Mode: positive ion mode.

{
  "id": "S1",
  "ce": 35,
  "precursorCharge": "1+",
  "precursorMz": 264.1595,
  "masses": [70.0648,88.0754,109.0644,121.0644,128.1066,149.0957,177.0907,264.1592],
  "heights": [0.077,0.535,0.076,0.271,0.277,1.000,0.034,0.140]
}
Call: Composition C15H22NO3+; not identified further. Likely class: Organooxygen compounds. tR 7.9 min.
Annotated peaks: 264.1592: C15H22NO3+ (precursor); 149.0957: C10H13O+; 128.1066: C7H14NO+; 121.0644: C8H9O+; 109.0644: C7H9O+; 88.0754: C4H10NO+; 70.0648: C4H8N+

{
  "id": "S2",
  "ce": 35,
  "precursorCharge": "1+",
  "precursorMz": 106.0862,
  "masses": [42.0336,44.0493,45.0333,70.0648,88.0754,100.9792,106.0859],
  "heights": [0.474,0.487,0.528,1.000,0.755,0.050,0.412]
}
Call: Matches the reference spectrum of Diethanolamine. Formula C4H11NO2, ion [M+H]+, structure OCCNCCO. (Organic nitrogen compounds / Organonitrogen compounds). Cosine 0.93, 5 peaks. tR 7.9 min.
Annotated peaks: 106.0859: C4H12NO2+ (precursor); 88.0754: C4H10NO+; 70.0648: C4H8N+; 45.0333: C2H5O+; 44.0493: C2H6N+; 42.0336: C2H4N+

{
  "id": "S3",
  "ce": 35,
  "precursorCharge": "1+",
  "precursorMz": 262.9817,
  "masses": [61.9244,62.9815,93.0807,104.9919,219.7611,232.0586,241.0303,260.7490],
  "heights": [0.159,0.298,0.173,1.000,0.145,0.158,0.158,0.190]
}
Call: Unassigned. tR 7.9 min.

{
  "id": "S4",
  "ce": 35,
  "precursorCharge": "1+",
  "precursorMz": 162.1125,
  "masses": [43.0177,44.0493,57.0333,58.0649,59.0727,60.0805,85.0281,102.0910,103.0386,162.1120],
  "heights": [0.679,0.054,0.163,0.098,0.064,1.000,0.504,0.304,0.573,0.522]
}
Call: Composition C7H16NO3+; not identified further. Likely class: Organonitrogen compounds. tR 7.9 min.
Annotated peaks: 162.1120: C7H16NO3+ (precursor); 103.0386: C4H7O3+; 102.0910: C5H12NO+; 85.0281: C4H5O2+; 60.0805: C3H10N+; 58.0649: C3H8N+; 57.0333: C3H5O+; 44.0493: C2H6N+; 43.0177: C2H3O+

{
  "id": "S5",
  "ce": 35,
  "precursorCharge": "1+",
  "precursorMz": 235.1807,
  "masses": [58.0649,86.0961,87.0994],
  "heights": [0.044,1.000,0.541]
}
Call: Ion C14H23N2O+, likely [M+H]+ of C14H22N2O; structure open. Likely class: Benzene and substituted derivatives. tR 7.9 min.
Annotated peaks: 86.0961: C5H12N+; 58.0649: C3H8N+

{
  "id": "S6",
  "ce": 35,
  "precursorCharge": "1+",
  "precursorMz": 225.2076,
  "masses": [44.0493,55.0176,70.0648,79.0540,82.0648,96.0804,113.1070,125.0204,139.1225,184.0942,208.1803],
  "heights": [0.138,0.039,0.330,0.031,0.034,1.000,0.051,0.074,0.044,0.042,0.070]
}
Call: Ion C12H25N4+, likely [M+H]+ of C12H24N4; structure open. tR 7.9 min.
Annotated peaks: 208.1803: C12H22N3+; 139.1225: C8H15N2+; 113.1070: C6H13N2+; 96.0804: C6H10N+; 70.0648: C4H8N+; 44.0493: C2H6N+
Possible structures for C12H24N4 [M+H]+ (probability): CC1CC2NC(C)NC3NC(C)CC(N1)C23: 16%; 5,12-dimethyl-1,4,8,11-tetrazacyclotetradeca-4,11-diene, CC1=NCCNCCC(C)=NCCNCC1: 8%; CC1CC2NC(C)CC3NC(C)CC(N1)N32: 7%; something else: 69%

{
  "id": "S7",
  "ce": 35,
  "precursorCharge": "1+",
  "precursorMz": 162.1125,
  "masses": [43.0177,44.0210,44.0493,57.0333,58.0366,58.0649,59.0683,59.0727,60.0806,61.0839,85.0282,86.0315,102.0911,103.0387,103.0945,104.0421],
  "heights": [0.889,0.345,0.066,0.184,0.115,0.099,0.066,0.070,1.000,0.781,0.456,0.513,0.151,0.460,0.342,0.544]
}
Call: Composition C7H16NO3+; not identified further. Likely class: Organonitrogen compounds. tR 7.9 min.
Annotated peaks: 103.0387: C4H7O3+; 102.0911: C5H12NO+; 85.0282: C4H5O2+; 60.0806: C3H10N+; 58.0649: C3H8N+; 57.0333: C3H5O+; 44.0493: C2H6N+; 43.0177: C2H3O+

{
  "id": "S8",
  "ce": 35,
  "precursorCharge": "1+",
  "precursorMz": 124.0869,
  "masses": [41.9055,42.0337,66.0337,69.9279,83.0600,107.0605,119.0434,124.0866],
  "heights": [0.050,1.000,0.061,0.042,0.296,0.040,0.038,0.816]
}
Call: Composition C6H10N3+; not identified further. May be an in-source fragment. tR 7.9 min.
Annotated peaks: 124.0866: C6H10N3+ (precursor); 107.0605: C6H7N2+; 83.0600: C4H7N2+; 66.0337: C4H4N+; 42.0337: C2H4N+

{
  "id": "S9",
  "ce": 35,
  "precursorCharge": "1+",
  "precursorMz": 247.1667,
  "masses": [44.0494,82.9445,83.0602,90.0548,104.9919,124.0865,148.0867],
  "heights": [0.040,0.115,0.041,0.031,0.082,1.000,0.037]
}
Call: Composition C12H19N6+; not identified further. tR 7.9 min.
Annotated peaks: 124.0865: C6H10N3+; 83.0602: C4H7N2+

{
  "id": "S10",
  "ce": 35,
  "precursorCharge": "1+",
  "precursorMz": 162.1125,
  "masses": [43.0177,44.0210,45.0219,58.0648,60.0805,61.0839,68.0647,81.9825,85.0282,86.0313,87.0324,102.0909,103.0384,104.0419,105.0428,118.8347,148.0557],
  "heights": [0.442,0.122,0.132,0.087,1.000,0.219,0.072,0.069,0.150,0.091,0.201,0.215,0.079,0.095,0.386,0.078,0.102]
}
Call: Composition C7H16NO3+; not identified further. Likely class: Organonitrogen compounds. tR 7.9 min.
Annotated peaks: 103.0384: C4H7O3+; 102.0909: C5H12NO+; 85.0282: C4H5O2+; 60.0805: C3H10N+; 58.0648: C3H8N+; 43.0177: C2H3O+

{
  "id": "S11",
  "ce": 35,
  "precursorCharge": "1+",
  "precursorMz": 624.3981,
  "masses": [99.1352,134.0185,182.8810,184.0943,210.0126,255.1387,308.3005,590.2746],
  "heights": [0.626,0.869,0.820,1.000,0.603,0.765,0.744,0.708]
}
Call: No confident match or formula. tR 8.0 min.

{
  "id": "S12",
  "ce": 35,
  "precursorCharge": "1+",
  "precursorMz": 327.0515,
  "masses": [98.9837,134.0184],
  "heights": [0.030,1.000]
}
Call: Unassigned. tR 8.0 min.

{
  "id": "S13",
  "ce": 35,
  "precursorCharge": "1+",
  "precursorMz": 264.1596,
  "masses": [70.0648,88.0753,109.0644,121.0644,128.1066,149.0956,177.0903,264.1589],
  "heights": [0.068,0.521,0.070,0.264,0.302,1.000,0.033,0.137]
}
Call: Composition C15H22NO3+; not identified further. Likely class: Organooxygen compounds. tR 8.0 min.
Annotated peaks: 264.1589: C15H22NO3+ (precursor); 149.0956: C10H13O+; 128.1066: C7H14NO+; 121.0644: C8H9O+; 109.0644: C7H9O+; 88.0753: C4H10NO+; 70.0648: C4H8N+

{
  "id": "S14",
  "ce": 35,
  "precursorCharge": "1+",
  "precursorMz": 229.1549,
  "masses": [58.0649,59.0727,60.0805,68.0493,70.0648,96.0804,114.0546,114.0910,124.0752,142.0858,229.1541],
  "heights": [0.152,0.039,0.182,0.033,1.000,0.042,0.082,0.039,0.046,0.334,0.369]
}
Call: Composition C11H21N2O3+; not identified further. Likely class: Carboxylic acids and derivatives. tR 8.0 min.
Annotated peaks: 229.1541: C11H21N2O3+ (precursor); 142.0858: C7H12NO2+; 124.0752: C7H10NO+; 114.0546: C5H8NO2+; 96.0804: C6H10N+; 70.0648: C4H8N+; 60.0805: C3H10N+; 58.0649: C3H8N+
Possible structures for C11H20N2O3 [M]+ (probability): Tmap, CC(C(=O)N1CCCC1C(=O)[O-])[N+](C)(C)C: 30%; something else: 70%

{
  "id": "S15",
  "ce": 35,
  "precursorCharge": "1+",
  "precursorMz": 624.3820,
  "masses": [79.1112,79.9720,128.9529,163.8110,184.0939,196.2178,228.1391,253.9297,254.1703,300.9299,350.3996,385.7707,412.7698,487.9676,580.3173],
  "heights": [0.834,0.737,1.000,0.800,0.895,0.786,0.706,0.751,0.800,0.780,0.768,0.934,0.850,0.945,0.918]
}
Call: Unknown. tR 8.0 min.

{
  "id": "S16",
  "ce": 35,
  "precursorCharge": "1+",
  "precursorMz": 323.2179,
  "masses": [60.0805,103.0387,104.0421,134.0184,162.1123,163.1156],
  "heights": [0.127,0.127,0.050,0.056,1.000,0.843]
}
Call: Composition C14H31N2O6+; not identified further. tR 8.0 min.
Annotated peaks: 162.1123: C7H16NO3+; 103.0387: C4H7O3+; 60.0805: C3H10N+

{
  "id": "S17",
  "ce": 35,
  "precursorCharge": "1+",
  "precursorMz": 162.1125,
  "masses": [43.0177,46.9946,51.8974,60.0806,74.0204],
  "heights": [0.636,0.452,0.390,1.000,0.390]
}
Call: Composition C7H16NO3+; not identified further. tR 8.0 min.
Annotated peaks: 60.0806: C3H10N+; 43.0177: C2H3O+

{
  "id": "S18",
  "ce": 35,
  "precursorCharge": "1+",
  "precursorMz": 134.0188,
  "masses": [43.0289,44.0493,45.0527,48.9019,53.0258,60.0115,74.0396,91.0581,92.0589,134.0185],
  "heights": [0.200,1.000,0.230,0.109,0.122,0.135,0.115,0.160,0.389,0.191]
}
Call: No annotation. tR 8.0 min.

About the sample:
Sample origin: Homo sapiens
Acquired on: Thermo Orbitrap Fusion Lumos Tribrid
Sample: method: HILIC positive; clinical group: leukemia, long-term responder to CD19 CAR T therapy; material: bone marrow serum; time: day 28 after CAR T infusion; treatment: CD19 CAR T cell therapy; outcome: Long-term responders
Data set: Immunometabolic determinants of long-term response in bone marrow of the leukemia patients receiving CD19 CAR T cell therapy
